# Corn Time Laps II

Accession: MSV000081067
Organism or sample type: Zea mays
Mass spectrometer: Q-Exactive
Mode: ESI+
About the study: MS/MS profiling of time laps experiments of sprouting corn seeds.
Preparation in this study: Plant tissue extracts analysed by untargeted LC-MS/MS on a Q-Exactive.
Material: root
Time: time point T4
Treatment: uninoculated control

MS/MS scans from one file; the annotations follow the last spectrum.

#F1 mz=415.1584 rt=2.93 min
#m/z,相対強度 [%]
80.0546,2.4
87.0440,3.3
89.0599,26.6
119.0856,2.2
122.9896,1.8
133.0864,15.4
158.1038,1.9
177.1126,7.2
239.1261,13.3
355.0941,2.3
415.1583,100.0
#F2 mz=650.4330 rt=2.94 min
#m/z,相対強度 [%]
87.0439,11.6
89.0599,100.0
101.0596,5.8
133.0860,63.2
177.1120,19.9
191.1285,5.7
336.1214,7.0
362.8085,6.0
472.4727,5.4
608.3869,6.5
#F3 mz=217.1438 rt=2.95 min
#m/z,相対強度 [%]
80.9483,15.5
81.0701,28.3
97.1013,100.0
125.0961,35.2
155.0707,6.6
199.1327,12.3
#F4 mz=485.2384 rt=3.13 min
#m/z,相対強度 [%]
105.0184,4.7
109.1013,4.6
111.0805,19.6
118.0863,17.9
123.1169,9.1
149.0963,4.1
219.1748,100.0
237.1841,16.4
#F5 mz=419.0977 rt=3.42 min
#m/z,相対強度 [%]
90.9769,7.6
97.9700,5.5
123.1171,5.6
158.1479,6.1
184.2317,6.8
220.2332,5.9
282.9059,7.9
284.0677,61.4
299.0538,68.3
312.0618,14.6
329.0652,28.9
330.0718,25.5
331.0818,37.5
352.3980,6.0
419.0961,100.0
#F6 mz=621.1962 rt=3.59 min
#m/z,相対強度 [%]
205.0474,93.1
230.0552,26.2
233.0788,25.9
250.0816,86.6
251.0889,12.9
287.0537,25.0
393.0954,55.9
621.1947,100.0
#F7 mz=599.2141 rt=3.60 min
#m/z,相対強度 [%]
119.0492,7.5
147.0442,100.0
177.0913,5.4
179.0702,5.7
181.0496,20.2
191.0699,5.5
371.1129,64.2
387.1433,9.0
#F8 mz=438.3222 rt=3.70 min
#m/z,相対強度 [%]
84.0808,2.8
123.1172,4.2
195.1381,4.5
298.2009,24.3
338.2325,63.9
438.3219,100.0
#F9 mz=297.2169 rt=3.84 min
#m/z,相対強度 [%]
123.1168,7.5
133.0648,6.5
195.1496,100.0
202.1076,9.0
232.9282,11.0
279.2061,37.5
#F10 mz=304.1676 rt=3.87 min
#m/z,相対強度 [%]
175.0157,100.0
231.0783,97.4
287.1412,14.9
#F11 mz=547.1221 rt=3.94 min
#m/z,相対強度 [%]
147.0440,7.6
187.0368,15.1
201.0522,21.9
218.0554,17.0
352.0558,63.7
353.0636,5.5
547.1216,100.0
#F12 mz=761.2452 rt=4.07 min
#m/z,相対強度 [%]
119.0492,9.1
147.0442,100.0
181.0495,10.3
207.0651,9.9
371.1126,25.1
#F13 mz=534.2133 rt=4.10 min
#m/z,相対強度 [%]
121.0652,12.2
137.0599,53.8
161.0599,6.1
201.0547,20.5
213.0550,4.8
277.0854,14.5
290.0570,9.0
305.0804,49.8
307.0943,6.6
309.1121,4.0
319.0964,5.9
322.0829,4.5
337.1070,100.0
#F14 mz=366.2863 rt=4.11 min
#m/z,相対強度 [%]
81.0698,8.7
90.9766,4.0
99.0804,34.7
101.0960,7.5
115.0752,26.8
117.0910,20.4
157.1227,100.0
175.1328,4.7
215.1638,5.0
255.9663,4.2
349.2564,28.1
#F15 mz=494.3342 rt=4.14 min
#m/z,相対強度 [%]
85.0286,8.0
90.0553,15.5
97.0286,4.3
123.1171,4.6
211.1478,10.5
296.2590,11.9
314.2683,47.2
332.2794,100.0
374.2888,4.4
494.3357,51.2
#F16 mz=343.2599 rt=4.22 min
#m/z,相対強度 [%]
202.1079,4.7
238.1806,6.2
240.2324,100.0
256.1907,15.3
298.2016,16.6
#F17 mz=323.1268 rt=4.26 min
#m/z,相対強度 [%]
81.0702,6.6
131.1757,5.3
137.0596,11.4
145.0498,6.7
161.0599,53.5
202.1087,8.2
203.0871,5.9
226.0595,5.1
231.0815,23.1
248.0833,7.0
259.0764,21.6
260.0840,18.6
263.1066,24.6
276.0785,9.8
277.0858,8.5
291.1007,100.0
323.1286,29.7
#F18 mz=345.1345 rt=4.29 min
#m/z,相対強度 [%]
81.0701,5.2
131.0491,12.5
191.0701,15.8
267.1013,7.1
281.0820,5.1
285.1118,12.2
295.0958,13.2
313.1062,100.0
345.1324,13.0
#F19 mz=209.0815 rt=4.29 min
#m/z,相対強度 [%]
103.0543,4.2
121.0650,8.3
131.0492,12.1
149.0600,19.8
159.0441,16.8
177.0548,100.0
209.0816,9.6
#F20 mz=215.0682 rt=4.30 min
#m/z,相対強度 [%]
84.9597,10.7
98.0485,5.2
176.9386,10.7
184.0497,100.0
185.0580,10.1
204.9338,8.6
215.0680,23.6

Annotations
F1 (415.1584): C17H28NaO10+; most likely C17H28O10 as [M+Na]+. No structure assigned. This ion alone may not settle the call.
Annotated peaks: 87.0440 C4H7O2+; 89.0599 C4H9O2+; 119.0856 C9H11+; 133.0864 C6H13O3+; 177.1126 C8H17O4+; 239.1261 C11H20NaO4+ loss of C6H8O6; 415.1583 C17H28NaO10+ precursor
F2 (650.4330): C29H64NO14+; most likely C29H60O14 as [M+NH4]+. No structure assigned.
Annotated peaks: 87.0439 C4H7O2+; 89.0599 C4H9O2+; 101.0596 C5H9O2+; 133.0860 C6H13O3+; 177.1120 C8H17O4+; 191.1285 C9H19O4+
F3 (217.1438): The ion is C11H21O4+. Estimated probability 1.00.
Annotated peaks: 81.0701 C6H9+ loss of C5H12O4; 97.1013 C7H13+ loss of C4H8O4; 125.0961 C8H13O+ loss of C3H8O3; 155.0707 C8H11O3+ loss of C3H10O; 199.1327 C11H19O3+ loss of H2O
F4 (485.2384): The ion is C24H37O10+.
Annotated peaks: 105.0184 C3H5O4+; 109.1013 C8H13+; 111.0805 C7H11O+; 123.1169 C9H15+; 149.0963 C10H13O+; 219.1748 C15H23O+; 237.1841 C15H25O2+
F5 (419.0977): The ion is C20H19O10+.
Annotated peaks: 284.0677 C16H12O5+•; 299.0538 C16H11O6+ loss of C4H8O4; 312.0618 C17H12O6+•; 329.0652 C17H13O7+ loss of C3H6O3; 330.0718 C17H14O7+•; 331.0818 C17H15O7+ loss of C3H4O3; 419.0961 C20H19O10+ precursor
F6 (621.1962): C31H34NaO12+; most likely C31H34O12 as [M+Na]+. No structure assigned.
Ranked candidates for C31H34O12 [M+Na]+: COc1cc(C(O)C(CO)Oc2c(OC)cc(C3Oc4c(O)cc(C=CC=O)cc4C3CO)cc2OC)cc(OC)c1O (in silico), p=12%; COc1cc(C(O)C(CO)Oc2c(OC)cc(C3Oc4c(OC)cc(C=CC(=O)O)cc4C3CO)cc2OC)ccc1O (in silico), p=3%; not listed, p=85%
Annotated peaks: 205.0474 C9H10NaO4+; 230.0552 C11H11NaO4+•; 233.0788 C11H14NaO4+; 250.0816 C11H15NaO5+•; 251.0889 C11H16NaO5+; 621.1947 C31H34NaO12+ precursor
F7 (599.2141): C31H35O12+; most likely C31H34O12 as [M+H]+. No structure assigned. This ion alone may not settle the call.
Annotated peaks: 119.0492 C8H7O+; 147.0442 C9H7O2+; 177.0913 C11H13O2+; 179.0702 C10H11O3+; 181.0496 C9H9O4+; 191.0699 C11H11O3+; 371.1129 C20H19O7+; 387.1433 C21H23O7+
F8 (438.3222): Formula only (level 4): ion C25H44NO5+; adduct uncertain.
Annotated peaks: 84.0808 C5H10N+; 123.1172 C9H15+; 195.1381 C12H19O2+; 298.2009 C16H28NO4+ loss of C9H16O; 338.2325 C19H32NO4+ loss of C6H12O; 438.3219 C25H44NO5+ precursor
F9 (297.2169): C16H29N2O3+; most likely C16H28N2O3 as [M+H]+. No structure assigned.
Annotated peaks: 123.1168 C9H15+ loss of C7H14N2O3; 133.0648 C9H9O+ loss of C7H20N2O2; 195.1496 C11H19N2O+ loss of C5H10O2; 279.2061 C16H27N2O2+ loss of H2O
F10 (304.1676): C14H27NO4P+; most likely C14H23O4P as [M+NH4]+. No structure assigned. Estimated probability 0.97.
Ranked candidates for C14H23O4P [M+NH4]+: dibutyl phenyl phosphate, CCCCOP(=O)(OCCCC)Oc1ccccc1, p=10%; (2,4-ditert-butylphenyl) dihydrogen phosphate, CC(C)(C)c1ccc(OP(=O)(O)O)c(C(C)(C)C)c1, p=9%; (3,5-ditert-butylphenyl) dihydrogen phosphate, CC(C)(C)c1cc(OP(=O)(O)O)cc(C(C)(C)C)c1, p=5%; not listed, p=76%
Annotated peaks: 175.0157 C6H8O4P+ loss of C8H19N; 231.0783 C10H16O4P+ loss of C4H11N; 287.1412 C14H24O4P+ loss of NH3
F11 (547.1221): C27H24NaO11+; most likely C27H24O11 as [M+Na]+. No structure assigned.
Annotated peaks: 147.0440 C9H7O2+; 187.0368 C9H8NaO3+; 201.0522 C10H10NaO3+; 218.0554 C10H11NaO4+•; 352.0558 C17H13NaO7+•; 353.0636 C17H14NaO7+ loss of C10H10O4; 547.1216 C27H24NaO11+ precursor
F12 (761.2452): No confident match or formula.
F13 (534.2133): The ion is C30H32NO8+.
Annotated peaks: 121.0652 C8H9O+; 137.0599 C8H9O2+; 161.0599 C10H9O2+; 201.0547 C12H9O3+; 213.0550 C13H9O3+; 277.0854 C18H13O3+; 305.0804 C19H13O4+; 309.1121 C19H17O4+; 319.0964 C20H15O4+; 337.1070 C20H17O5+ loss of C10H15NO3
F14 (366.2863): C18H40NO6+; most likely C18H36O6 as [M+NH4]+. No structure assigned. Estimated probability 0.96.
Ranked candidates for C18H36O6 [M+NH4]+: C=CCOCC(C)OCC(C)OCC(C)OCC(C)OCC(C)O, p=17%; CC1COC(C)COC(C)COC(C)COC(C)COC(C)CO1, p=11%; 1,5,9,13,17,21-hexaoxacyclotetracosane, C1COCCCOCCCOCCCOCCCOCCCOC1, p=7%; C=CCOC(C)COC(C)COC(C)COC(C)COC(C)CO, p=4%; not listed, p=61%
Annotated peaks: 81.0698 C6H9+; 99.0804 C6H11O+; 101.0960 C6H13O+; 115.0752 C6H11O2+; 117.0910 C6H13O2+; 157.1227 C9H17O2+; 175.1328 C9H19O3+ loss of C9H21NO3
F15 (494.3342): C24H48NO9+; most likely C24H47NO9 as [M+H]+. No structure assigned.
Annotated peaks: 85.0286 C4H5O2+; 90.0553 C3H8NO2+; 97.0286 C5H5O2+; 123.1171 C9H15+; 211.1478 C16H19+; 296.2590 C18H34NO2+ loss of C6H14O7; 314.2683 C18H36NO3+ loss of C6H12O6; 332.2794 C18H38NO4+ loss of C6H10O5; 374.2888 C20H40NO5+ loss of C4H8O4; 494.3357 C24H48NO9+ precursor
F16 (343.2599): Formula only (level 4): C18H34N2O4, [M+H]+.
Annotated peaks: 202.1079 C9H16NO4+ loss of C9H19N; 238.1806 C14H24NO2+ loss of C4H11NO2; 240.2324 C15H30NO+ loss of C3H5NO3; 256.1907 C14H26NO3+ loss of C4H9NO; 298.2016 C16H28NO4+ loss of C2H7N
F17 (323.1268): The ion is C20H19O4+.
Annotated peaks: 81.0702 C6H9+; 137.0596 C8H9O2+ loss of C12H10O2; 145.0498 C6H9O4+ loss of C14H10; 161.0599 C10H9O2+ loss of C10H10O2; 231.0815 C17H11O+ loss of C3H8O3; 259.0764 C18H11O2+ loss of C2H8O2; 260.0840 C18H12O2+•; 263.1066 C18H15O2+ loss of C2H4O2; 277.0858 C18H13O3+ loss of C2H6O; 291.1007 C19H15O3+ loss of CH4O; 323.1286 C20H19O4+ precursor
F18 (345.1345): The ion is C19H21O6+. Estimated probability 0.99.
Annotated peaks: 81.0701 C6H9+; 131.0491 C9H7O+; 191.0701 C11H11O3+ loss of C8H10O3; 267.1013 C17H15O3+ loss of C2H6O3; 281.0820 C17H13O4+ loss of C2H8O2; 285.1118 C17H17O4+ loss of C2H4O2; 295.0958 C18H15O4+ loss of CH6O2; 313.1062 C18H17O5+ loss of CH4O; 345.1324 C19H21O6+ precursor
F19 (209.0815): The ion is C11H13O4+.
Annotated peaks: 103.0543 C8H7+ loss of C3H6O4; 121.0650 C8H9O+ loss of C3H4O3; 131.0492 C9H7O+ loss of C2H6O3; 149.0600 C9H9O2+ loss of C2H4O2; 159.0441 C10H7O2+ loss of CH6O2; 177.0548 C10H9O3+ loss of CH4O; 209.0816 C11H13O4+ precursor
F20 (215.0682): The ion is C11H12NaO3+. This ion alone may not settle the call.
Annotated peaks: 184.0497 C10H9NaO2+•; 185.0580 C10H10NaO2+ loss of CH2O; 215.0680 C11H12NaO3+ precursor
